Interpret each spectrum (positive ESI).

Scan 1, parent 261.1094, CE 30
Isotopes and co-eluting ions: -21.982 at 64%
108.9224:12 121.1010:14[C9H13+] 135.1167:14[C10H15+] 261.1094:100[C13H18NaO4+ precursor]
Assignment: Ion C13H18NaO4+, likely [M+Na]+ of C13H18O4; structure open. This ion alone may not settle the call. It comes off at 1347 s.

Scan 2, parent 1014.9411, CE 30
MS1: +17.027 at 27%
81.0703:71[C6H9+] 83.0859:48[C6H11+] 95.0858:100[C7H11+] 97.1016:56[C7H13+] 109.1013:61[C8H13+] 121.1011:36[C9H13+] 302.7955:56 629.5478:39 689.6423:34 715.6577:48
Assignment: [M+NH4]+ of TG 62:3, C65H120O6 (rule-based lipid annotation). It comes off at 1349 s.

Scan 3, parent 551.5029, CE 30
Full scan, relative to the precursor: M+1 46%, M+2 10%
57.0705:100[C4H9+] 69.0704:24[C5H9+] 71.0860:87[C5H11+] 81.0703:47[C6H9+] 83.0860:45[C6H11+] 85.1015:69[C6H13+] 95.0858:69[C7H11+] 109.1013:44[C8H13+] 123.1169:26[C9H15+] 551.5054:25[C35H67O4+ precursor]
Assignment: Composition C35H67O4+; not identified further. It comes off at 1352 s.

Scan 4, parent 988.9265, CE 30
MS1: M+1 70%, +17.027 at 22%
71.0861:58[C5H11+] 81.0703:71[C6H9+] 83.0860:57[C6H11+] 95.0858:100[C7H11+] 97.1015:51[C7H13+] 109.1014:64[C8H13+] 123.1166:39[C9H15+] 575.5037:74[C37H67O4+] 691.6592:61 715.6578:36
Assignment: [M+NH4]+ of TG 60:2, C63H118O6 (rule-based lipid annotation). It comes off at 1355 s.

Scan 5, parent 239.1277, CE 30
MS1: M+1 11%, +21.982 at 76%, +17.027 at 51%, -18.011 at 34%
59.0497:50[C3H7O+] 80.0223:7 83.0419:6 89.0600:17[C4H9O2+] 105.0337:60[C7H5O+] 113.1209:7 163.0750:100[C10H11O2+]
Assignment: Ion C13H19O4+, likely [M+H]+ of C13H18O4; structure open. It comes off at 1356 s.
Ranked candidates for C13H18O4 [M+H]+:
2-[2-(2-methoxyethoxy)ethoxy]-1-phenylethanone, COCCOCCOCC(=O)c1ccccc1 14%
1-(2-hydroxypropoxy)propan-2-yl benzoate, CC(O)COCC(C)OC(=O)c1ccccc1 9%
not listed 77%

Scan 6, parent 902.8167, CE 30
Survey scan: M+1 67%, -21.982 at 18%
81.0702:19[C6H9+] 95.0860:12[C7H11+] 109.1013:15[C8H13+] 210.7657:100 210.7789:18 265.2529:16[C18H33O+] 302.7899:28 303.7132:10 330.0254:10 603.5330:42
Assignment: Level 3: TG 54:3 | C57H104O6 | [M+NH4]+. It comes off at 1363 s.

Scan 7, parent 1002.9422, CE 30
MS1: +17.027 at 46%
71.0861:50[C5H11+] 81.0704:70[C6H9+] 83.0860:57[C6H11+] 95.0858:90[C7H11+] 97.1015:53[C7H13+] 109.1013:71[C8H13+] 121.1014:39[C9H13+] 135.1165:42[C10H15+] 149.1322:41[C11H17+] 703.6584:100
Assignment: Level 3: TG 61:2 | C64H120O6 | [M+NH4]+. It comes off at 1364 s.

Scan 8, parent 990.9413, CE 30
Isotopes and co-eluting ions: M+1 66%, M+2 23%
71.0861:60[C5H11+] 83.0860:64[C6H11+] 85.1015:63[C6H13+] 95.0859:94[C7H11+] 97.1015:79[C7H13+] 109.1013:62[C8H13+] 302.7891:47 579.5339:100 689.6429:83 717.6752:63[C47H89O4+]
Assignment: [M+NH4]+ of TG 60:1, C63H120O6 (rule-based lipid annotation). Only the total of carbons and double bonds is known. It comes off at 1366 s.

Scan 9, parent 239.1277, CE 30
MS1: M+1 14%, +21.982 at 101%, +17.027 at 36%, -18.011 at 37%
59.0498:43[C3H7O+] 89.0602:30[C4H9O2+] 95.9600:8 105.0337:71[C7H5O+] 133.0858:9[C6H13O3+] 133.0948:7 163.0751:100[C10H11O2+] 172.8654:9 214.0952:7 214.1128:17
Assignment: Ion C13H19O4+, likely [M+H]+ of C13H18O4; structure open. It comes off at 1366 s.
Ranked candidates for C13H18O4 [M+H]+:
2-[2-(2-methoxyethoxy)ethoxy]-1-phenylethanone, COCCOCCOCC(=O)c1ccccc1 14%
1-(2-hydroxypropoxy)propan-2-yl benzoate, CC(O)COCC(C)OC(=O)c1ccccc1 9%
not listed 77%

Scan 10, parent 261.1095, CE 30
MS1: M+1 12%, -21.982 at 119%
68.0419:14 107.0857:15[C8H11+] 109.0667:13 135.1168:22[C10H15+] 165.0525:16[C7H10NaO3+] 261.1094:100[C13H18NaO4+ precursor]
Assignment: Ion C13H18NaO4+, likely [M+Na]+ of C13H18O4; structure open. This ion alone may not settle the call. It comes off at 1368 s.

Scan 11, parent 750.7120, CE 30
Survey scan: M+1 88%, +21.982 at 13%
76.0479:22 135.1167:22[C10H15+] 161.1320:40[C12H17+] 189.1632:25[C14H21+] 213.2660:22 245.1136:22 268.2529:21 369.3513:100 461.1543:22 656.0556:28
Assignment: Fragments are those of a cholesteryl ester. Mass fits CE 24:2, C51H88O2, as [M+NH4]+. It comes off at 1368 s.

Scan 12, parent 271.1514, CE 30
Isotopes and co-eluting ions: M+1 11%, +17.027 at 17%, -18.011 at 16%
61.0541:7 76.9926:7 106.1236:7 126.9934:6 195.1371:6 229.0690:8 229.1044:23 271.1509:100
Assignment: No confident match or formula. It comes off at 1372 s.

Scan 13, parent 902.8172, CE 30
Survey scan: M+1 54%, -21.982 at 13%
95.0859:15[C7H11+] 97.1016:11[C7H13+] 109.1011:12[C8H13+] 135.1164:12[C10H15+] 210.7682:100 210.7825:17 265.2523:13[C18H33O+] 302.7841:22 302.8011:13 603.5355:44[C39H71O4+]
Assignment: Level 3: TG 54:3 | C57H104O6 | [M+NH4]+. It comes off at 1373 s.

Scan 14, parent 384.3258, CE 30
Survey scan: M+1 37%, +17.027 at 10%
59.0498:14[C3H7O+] 95.0859:14[C7H11+] 105.0702:100[C8H9+] 117.0702:31[C9H9+] 131.0854:48[C10H11+] 145.1012:19[C11H13+] 159.9435:13 302.7892:54 355.2995:23[C25H39O+] 384.3258:84[C26H42NO+ precursor]
Assignment: Composition C26H42NO+; not identified further. Possibly formed in the source. It comes off at 1375 s.

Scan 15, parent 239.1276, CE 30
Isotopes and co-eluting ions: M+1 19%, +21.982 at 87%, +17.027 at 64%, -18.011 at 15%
59.0498:50[C3H7O+] 71.0436:8 89.0601:29[C4H9O2+] 105.0338:78[C7H5O+] 133.0859:10[C6H13O3+] 161.0959:8[C11H13O+] 163.0751:100[C10H11O2+] 179.1062:9[C11H15O2+] 214.9179:30 221.1524:10
Assignment: Ion C13H19O4+, likely [M+H]+ of C13H18O4; structure open. It comes off at 1377 s.
Ranked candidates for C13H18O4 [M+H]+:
2-[2-(2-methoxyethoxy)ethoxy]-1-phenylethanone, COCCOCCOCC(=O)c1ccccc1 14%
1-(2-hydroxypropoxy)propan-2-yl benzoate, CC(O)COCC(C)OC(=O)c1ccccc1 9%
not listed 77%

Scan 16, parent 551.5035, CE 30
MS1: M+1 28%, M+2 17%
57.0704:93[C4H9+] 69.0705:27[C5H9+] 71.0861:100[C5H11+] 81.0703:62[C6H9+] 83.0860:43[C6H11+] 85.1016:70[C6H13+] 95.0858:63[C7H11+] 109.1013:77[C8H13+] 302.7933:45 551.5007:25[C35H67O4+ precursor]
Assignment: Composition C35H67O4+; not identified further. It comes off at 1379 s.

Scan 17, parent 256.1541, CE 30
62.0201:16 89.0601:20[C4H9O2+] 105.0334:19[C7H5O+] 133.0862:21[C6H13O3+] 144.1379:42 163.0750:100[C10H11O2+] 222.1639:19
Assignment: Composition C13H22NO4+; not identified further. It comes off at 1380 s.

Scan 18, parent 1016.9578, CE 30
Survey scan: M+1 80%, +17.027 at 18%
81.0703:58[C6H9+] 83.0859:59[C6H11+] 95.0857:89[C7H11+] 97.1014:63[C7H13+] 109.1012:83[C8H13+] 123.1169:45[C9H15+] 302.7922:100 603.5336:48 717.6747:53 719.6897:44
Assignment: Lipid: TG 62:2 (C65H122O6, [M+NH4]+). It comes off at 1381 s.

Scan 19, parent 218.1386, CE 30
77.9386:15 89.1238:14 123.0805:17[C8H11O+] 132.9584:16 151.0751:100[C9H11O2+] 156.0740:18 177.8580:15 183.1013:53[C10H15O3+] 201.1122:26[C10H17O4+]
Assignment: Composition C10H20NO4+; not identified further. It comes off at 1383 s.

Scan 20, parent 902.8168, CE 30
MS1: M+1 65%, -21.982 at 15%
81.0703:22[C6H9+] 83.0859:34[C6H11+] 95.0857:32[C7H11+] 109.1013:23[C8H13+] 121.1012:26[C9H13+] 135.1170:25[C10H15+] 210.7651:100 210.7779:76 302.7935:49 603.5330:91
Assignment: Lipid: TG 54:3 (C57H104O6, [M+NH4]+). Only the total of carbons and double bonds is known. It comes off at 1384 s.

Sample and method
MS platform: Thermo Q Exactive HF-X Orbitrap
Preparation in this study: Cells treated 24 h, MTBE/methanol lipid extraction with SPLASH LIPIDOMIX internal standard; reversed phase C30 LC, Q Exactive HF-X, polarity switching, MS 200-1400 m/z.
Sample metadata: method: data-dependent MS2, positive mode; run type: pooled QC; material: Hep3B Cells; chromatography: Reversed phase; Thermo Accucore C30 (150 x 2.1mm,2.6um)
Title: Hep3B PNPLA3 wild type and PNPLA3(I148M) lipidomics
